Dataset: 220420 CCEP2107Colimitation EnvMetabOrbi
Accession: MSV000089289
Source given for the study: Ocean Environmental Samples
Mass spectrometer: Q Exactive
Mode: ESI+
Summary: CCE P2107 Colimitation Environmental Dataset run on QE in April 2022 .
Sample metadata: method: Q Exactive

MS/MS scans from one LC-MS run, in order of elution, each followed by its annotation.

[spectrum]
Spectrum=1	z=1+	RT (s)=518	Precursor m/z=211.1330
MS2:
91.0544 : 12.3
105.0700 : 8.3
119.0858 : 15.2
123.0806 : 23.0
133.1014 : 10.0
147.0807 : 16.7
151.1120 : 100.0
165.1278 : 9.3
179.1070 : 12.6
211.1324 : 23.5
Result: Level 3: related to the [M+H]+ ion of Methyl jasmonate, CCC=CCC1C(=O)CCC1CC(=O)OC, with -CH2 (-14.0157 Da). Ion C12H19O3+, neutral C12H18O3. Probably one CH2 fewer (demethylated form or lower homolog); the site is not known. The link is tentative.
Peak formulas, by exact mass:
- m/z 211.1324 C12H19O3+ (precursor)
- m/z 179.1070 C11H15O2+ loss of CH4O
- m/z 165.1278 C11H17O+ loss of CH2O2
- m/z 151.1120 C10H15O+ loss of C2H4O2
- m/z 133.1014 C10H13+ loss of C2H6O3
- m/z 123.0806 C8H11O+ loss of C4H8O2
- m/z 119.0858 C9H11+ loss of C3H8O3
- m/z 105.0700 C8H9+ loss of C4H10O3
- m/z 91.0544 C7H7+ loss of C5H12O3

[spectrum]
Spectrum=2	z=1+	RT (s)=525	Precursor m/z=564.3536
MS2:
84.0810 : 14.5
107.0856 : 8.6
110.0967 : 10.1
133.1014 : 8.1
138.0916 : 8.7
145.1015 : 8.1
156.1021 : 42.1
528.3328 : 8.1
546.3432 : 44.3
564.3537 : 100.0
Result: Composition C31H50NO8+; not identified further.
Peak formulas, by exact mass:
- m/z 564.3537 C31H50NO8+ (precursor)
- m/z 546.3432 C31H48NO7+ loss of H2O
- m/z 528.3328 C31H46NO6+ loss of 2 H2O
- m/z 156.1021 C8H14NO2+
- m/z 145.1015 C11H13+
- m/z 138.0916 C8H12NO+
- m/z 133.1014 C10H13+
- m/z 110.0967 C7H12N+
- m/z 107.0856 C8H11+
- m/z 84.0810 C5H10N+

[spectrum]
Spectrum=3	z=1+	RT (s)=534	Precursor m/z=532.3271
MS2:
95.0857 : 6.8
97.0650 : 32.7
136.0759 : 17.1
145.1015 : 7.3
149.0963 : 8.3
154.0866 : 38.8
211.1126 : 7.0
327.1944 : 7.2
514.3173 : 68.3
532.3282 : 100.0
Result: Ion C30H46NO7+, likely [M+H]+ of C30H45NO7; structure open.
Peak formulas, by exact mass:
- m/z 532.3282 C30H46NO7+ (precursor)
- m/z 514.3173 C30H44NO6+ loss of H2O
- m/z 211.1126 C15H15O+
- m/z 154.0866 C8H12NO2+
- m/z 149.0963 C10H13O+
- m/z 145.1015 C11H13+
- m/z 136.0759 C8H10NO+
- m/z 97.0650 C6H9O+
- m/z 95.0857 C7H11+

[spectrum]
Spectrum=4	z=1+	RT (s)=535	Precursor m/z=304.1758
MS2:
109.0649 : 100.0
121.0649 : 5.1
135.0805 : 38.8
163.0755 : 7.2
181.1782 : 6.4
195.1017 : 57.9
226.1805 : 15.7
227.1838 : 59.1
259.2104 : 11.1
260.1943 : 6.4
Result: Ion C14H26NO6+, likely [M+NH4]+ of C14H22O6; structure open.
Peak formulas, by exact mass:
- m/z 226.1805 C13H24NO2+ loss of CH2O4
- m/z 195.1017 C11H15O3+ loss of C3H11NO3
- m/z 163.0755 C10H11O2+ loss of C4H15NO4
- m/z 135.0805 C9H11O+ loss of C5H15NO5
- m/z 121.0649 C8H9O+ loss of C6H17NO5
- m/z 109.0649 C7H9O+ loss of C7H17NO5

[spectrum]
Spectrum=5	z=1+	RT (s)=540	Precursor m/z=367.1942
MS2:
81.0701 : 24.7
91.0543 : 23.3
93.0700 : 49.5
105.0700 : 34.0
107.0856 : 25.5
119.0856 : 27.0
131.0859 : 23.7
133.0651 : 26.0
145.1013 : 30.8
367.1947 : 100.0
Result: C20H31O4S+ fits the precursor and fragments; [M+H]+ of C20H30O4S. Structure not assigned.
Peak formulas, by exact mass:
- m/z 367.1947 C20H31O4S+ (precursor)
- m/z 145.1013 C11H13+
- m/z 133.0651 C9H9O+
- m/z 131.0859 C10H11+
- m/z 119.0856 C9H11+
- m/z 107.0856 C8H11+
- m/z 105.0700 C8H9+
- m/z 93.0700 C7H9+
- m/z 91.0543 C7H7+
- m/z 81.0701 C6H9+

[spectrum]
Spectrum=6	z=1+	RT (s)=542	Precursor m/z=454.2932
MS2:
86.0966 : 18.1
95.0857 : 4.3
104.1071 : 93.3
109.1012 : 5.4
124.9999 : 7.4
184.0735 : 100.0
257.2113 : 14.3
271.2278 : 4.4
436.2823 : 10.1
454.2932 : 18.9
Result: [M+H]+ of LPC 13:0, C21H44NO7P (rule-based lipid annotation). The spectrum gives chain length, not branching or attachment site.
Peak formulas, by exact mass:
- m/z 454.2932 C21H45NO7P+ (precursor)
- m/z 436.2823 C21H43NO6P+ loss of H2O
- m/z 271.2278 C16H31O3+ loss of C5H14NO4P
- m/z 257.2113 C15H29O3+ loss of C6H16NO4P
- m/z 184.0735 C5H15NO4P+
- m/z 124.9999 C2H6O4P+
- m/z 109.1012 C8H13+
- m/z 104.1071 C5H14NO+
- m/z 95.0857 C7H11+
- m/z 86.0966 C5H12N+

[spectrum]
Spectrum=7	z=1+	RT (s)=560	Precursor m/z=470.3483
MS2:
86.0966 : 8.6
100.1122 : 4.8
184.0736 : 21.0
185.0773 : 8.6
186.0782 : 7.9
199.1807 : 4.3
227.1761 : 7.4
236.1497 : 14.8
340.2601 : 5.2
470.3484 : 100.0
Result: lyso-DGTS or lyso-DGTA betaine lipid; LDGTS 16:2; C26H47NO6; [M+H]+. Double-bond position and branching are not determined.
Peak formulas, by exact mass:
- m/z 470.3484 C26H48NO6+ (precursor)
- m/z 236.1497 C10H22NO5+
- m/z 100.1122 C6H14N+

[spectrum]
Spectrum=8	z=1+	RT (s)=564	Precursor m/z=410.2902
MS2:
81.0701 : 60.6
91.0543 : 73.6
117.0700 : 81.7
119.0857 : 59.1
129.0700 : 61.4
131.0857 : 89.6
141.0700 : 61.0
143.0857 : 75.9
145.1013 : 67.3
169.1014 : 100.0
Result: Composition C23H40NO5+; not identified further.
Peak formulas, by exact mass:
- m/z 169.1014 C13H13+
- m/z 145.1013 C11H13+
- m/z 143.0857 C11H11+
- m/z 141.0700 C11H9+
- m/z 131.0857 C10H11+
- m/z 129.0700 C10H9+
- m/z 119.0857 C9H11+
- m/z 117.0700 C9H9+
- m/z 91.0543 C7H7+
- m/z 81.0701 C6H9+
